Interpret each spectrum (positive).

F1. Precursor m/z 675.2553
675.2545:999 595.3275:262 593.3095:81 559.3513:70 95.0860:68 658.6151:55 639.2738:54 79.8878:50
Unknown. RT = 12.0 min

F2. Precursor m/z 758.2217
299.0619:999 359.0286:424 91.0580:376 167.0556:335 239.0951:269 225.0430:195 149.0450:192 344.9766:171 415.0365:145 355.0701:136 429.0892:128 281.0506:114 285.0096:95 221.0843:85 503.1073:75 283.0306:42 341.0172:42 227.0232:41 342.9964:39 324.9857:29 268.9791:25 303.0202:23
Unknown. RT = 12.3 min

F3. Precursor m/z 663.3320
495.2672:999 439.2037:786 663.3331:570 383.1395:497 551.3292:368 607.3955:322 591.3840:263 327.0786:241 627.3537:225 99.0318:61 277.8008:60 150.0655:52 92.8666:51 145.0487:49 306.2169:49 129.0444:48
No confident match or formula. RT = 12.4 min

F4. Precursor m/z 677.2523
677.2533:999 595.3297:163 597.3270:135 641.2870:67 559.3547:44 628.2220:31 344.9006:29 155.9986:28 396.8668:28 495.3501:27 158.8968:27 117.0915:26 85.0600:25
Unknown. RT = 12.3 min

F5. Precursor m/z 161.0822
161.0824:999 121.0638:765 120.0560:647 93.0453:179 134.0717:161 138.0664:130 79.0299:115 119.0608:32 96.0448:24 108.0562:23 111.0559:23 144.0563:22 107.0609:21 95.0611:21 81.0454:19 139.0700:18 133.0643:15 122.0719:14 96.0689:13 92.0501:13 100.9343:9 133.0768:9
Ion formula C8H9N4+; adduct and structure open. Confidence 1.00. RT = 12.2 min.
Annotated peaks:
  m/z 79.0299 C4H3N2+ (C4H6N2 lost)
  m/z 93.0453 C5H5N2+ (C3H4N2 lost)
  m/z 119.0608 C7H7N2+ (CH2N2 lost)
  m/z 120.0560 C6H6N3+ (C2H3N lost)
  m/z 121.0638 C6H7N3+•
  m/z 134.0717 C7H8N3+ (HCN lost)
  m/z 161.0824 precursor

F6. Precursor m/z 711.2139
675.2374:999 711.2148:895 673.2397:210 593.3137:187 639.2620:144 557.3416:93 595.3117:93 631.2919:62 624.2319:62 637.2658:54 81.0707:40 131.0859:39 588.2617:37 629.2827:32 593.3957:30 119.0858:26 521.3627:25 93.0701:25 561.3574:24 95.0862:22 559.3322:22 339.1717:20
Unassigned. RT = 12.2 min

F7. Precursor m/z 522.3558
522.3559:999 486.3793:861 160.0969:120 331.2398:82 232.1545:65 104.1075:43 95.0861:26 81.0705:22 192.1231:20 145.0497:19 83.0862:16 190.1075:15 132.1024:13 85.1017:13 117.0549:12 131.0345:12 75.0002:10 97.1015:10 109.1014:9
No confident match or formula. RT = 12.4 min

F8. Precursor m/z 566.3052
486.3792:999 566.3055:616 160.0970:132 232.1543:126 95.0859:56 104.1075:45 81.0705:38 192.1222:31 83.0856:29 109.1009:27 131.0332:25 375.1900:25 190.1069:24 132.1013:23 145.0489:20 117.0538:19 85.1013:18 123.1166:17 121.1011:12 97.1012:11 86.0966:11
No confident match or formula. RT = 12.3 min

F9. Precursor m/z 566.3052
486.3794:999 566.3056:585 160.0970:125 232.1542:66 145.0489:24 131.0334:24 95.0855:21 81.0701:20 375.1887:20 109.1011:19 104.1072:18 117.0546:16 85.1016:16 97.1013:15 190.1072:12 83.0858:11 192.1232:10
Unassigned. RT = 12.4 min

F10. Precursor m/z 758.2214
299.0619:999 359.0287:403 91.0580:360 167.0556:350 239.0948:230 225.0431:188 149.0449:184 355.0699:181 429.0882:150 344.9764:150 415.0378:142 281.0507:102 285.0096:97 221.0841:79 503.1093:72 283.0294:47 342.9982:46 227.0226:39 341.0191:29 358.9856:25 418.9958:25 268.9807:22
Unassigned. RT = 12.4 min

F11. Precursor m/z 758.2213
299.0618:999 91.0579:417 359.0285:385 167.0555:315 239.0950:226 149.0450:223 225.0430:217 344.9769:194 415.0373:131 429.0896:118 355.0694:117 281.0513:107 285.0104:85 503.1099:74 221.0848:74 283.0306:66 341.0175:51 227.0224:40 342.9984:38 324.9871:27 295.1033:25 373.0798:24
Unassigned. RT = 12.1 min

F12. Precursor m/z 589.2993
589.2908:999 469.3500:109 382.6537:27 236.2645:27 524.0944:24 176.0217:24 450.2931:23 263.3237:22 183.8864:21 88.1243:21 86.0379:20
Unknown. RT = 12.0 min

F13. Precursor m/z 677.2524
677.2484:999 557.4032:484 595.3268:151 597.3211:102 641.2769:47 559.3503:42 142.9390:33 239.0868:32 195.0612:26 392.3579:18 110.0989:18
No annotation. RT = 12.0 min

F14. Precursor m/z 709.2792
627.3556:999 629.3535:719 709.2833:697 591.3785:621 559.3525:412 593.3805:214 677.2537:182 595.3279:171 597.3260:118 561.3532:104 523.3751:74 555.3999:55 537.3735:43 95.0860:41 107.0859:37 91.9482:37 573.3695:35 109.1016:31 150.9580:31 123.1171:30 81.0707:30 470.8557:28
No confident match or formula. RT = 12.2 min

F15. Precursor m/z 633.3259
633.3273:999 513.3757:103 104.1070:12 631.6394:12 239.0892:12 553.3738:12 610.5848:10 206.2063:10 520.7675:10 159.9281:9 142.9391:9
Not annotated. RT = 12.0 min

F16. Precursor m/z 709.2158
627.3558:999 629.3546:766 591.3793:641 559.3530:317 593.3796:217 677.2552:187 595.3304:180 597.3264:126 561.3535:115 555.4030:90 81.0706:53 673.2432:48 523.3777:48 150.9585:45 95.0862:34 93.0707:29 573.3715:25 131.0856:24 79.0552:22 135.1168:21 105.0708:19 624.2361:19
No annotation. RT = 12.2 min

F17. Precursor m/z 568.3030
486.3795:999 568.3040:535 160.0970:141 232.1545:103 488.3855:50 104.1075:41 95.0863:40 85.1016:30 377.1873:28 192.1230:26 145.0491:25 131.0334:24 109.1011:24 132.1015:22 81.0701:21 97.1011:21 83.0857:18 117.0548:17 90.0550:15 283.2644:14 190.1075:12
No annotation. RT = 12.4 min

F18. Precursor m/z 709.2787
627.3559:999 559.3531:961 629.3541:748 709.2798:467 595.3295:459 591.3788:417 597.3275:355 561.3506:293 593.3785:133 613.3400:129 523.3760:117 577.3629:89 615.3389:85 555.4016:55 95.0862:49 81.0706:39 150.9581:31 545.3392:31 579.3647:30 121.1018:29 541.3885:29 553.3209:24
Unknown. RT = 12.1 min

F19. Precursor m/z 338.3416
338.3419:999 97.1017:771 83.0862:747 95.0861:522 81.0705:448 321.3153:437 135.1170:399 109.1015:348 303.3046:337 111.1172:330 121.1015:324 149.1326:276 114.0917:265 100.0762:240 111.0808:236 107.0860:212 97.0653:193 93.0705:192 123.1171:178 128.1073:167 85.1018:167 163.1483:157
Ion formula C22H44NO+; adduct and structure open. Class: Fatty Acyls. Confidence 1.00. RT = 12.4 min.
Annotated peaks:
  m/z 81.0705 C6H9+
  m/z 83.0862 C6H11+
  m/z 85.1018 C6H13+
  m/z 93.0705 C7H9+
  m/z 95.0861 C7H11+
  m/z 97.0653 C6H9O+
  m/z 97.1017 C7H13+
  m/z 100.0762 C5H10NO+
  m/z 107.0860 C8H11+
  m/z 109.1015 C8H13+
  m/z 111.0808 C7H11O+
  m/z 111.1172 C8H15+
  m/z 114.0917 C6H12NO+
  m/z 121.1015 C9H13+
  m/z 123.1171 C9H15+
  m/z 128.1073 C7H14NO+
  m/z 135.1170 C10H15+
  m/z 149.1326 C11H17+
  m/z 163.1483 C12H19+
  m/z 338.3419 precursor

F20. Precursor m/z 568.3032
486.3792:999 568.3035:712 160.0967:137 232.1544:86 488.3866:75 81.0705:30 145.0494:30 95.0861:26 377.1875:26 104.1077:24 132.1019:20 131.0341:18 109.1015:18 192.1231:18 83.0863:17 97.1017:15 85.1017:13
Not annotated. RT = 12.3 min

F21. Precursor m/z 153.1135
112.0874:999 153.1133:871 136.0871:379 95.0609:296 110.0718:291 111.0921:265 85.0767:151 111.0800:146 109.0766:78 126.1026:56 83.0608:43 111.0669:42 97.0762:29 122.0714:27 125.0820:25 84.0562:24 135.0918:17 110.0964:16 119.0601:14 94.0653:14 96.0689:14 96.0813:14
Ion formula C7H13N4+; adduct and structure open. Confidence 1.00. RT = 12.2 min.
Annotated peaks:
  m/z 83.0608 C4H7N2+ (C3H6N2 lost)
  m/z 85.0767 C4H9N2+ (C3H4N2 lost)
  m/z 95.0609 C5H7N2+ (C2H6N2 lost)
  m/z 109.0766 C6H9N2+ (CH4N2 lost)
  m/z 110.0718 C5H8N3+ (C2H5N lost)
  m/z 111.0669 C4H7N4+ (C3H6 lost)
  m/z 111.0921 C6H11N2+ (CH2N2 lost)
  m/z 112.0874 C5H10N3+ (C2H3N lost)
  m/z 126.1026 C6H12N3+ (HCN lost)
  m/z 136.0871 C7H10N3+ (NH3 lost)
  m/z 153.1133 precursor

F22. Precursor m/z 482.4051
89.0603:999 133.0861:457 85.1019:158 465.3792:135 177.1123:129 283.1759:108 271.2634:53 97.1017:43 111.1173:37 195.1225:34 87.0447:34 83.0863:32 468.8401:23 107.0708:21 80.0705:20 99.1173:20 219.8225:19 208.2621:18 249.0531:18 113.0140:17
C25H56NO7+; most likely C25H52O7 as [M+NH4]+. No structure assigned. Class: Organooxygen compounds. Confidence 0.98. RT = 12.0 min.
Annotated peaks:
  m/z 85.1019 C6H13+
  m/z 97.1017 C7H13+
  m/z 283.1759 C12H27O7+
  m/z 465.3792 C25H53O7+ (NH3 lost)
Ranked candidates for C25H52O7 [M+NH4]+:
  CCCCCCCCCCCCCOCCOCCOCCOCCOCCOCCO (0.30)
  CC(C)CCCCCCCCCCOCCOCCOCCOCCOCCOCCO (0.09)
  not listed (0.61)

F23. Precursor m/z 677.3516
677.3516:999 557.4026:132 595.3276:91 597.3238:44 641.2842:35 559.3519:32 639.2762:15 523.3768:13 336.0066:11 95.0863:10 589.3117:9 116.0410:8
No confident match or formula. RT = 12.0 min

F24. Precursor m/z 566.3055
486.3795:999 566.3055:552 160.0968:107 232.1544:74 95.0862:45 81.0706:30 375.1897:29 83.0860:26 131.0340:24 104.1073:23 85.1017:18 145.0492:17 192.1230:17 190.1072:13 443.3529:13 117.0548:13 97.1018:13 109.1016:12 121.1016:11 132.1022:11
Unassigned. RT = 12.2 min

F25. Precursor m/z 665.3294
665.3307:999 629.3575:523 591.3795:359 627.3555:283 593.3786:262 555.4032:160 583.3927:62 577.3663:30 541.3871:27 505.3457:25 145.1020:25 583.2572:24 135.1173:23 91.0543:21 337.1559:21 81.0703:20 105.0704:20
Unknown. RT = 12.1 min

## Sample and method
Source given for the study: environmental samples
Mass spectrometer: Q Exactive
Preparation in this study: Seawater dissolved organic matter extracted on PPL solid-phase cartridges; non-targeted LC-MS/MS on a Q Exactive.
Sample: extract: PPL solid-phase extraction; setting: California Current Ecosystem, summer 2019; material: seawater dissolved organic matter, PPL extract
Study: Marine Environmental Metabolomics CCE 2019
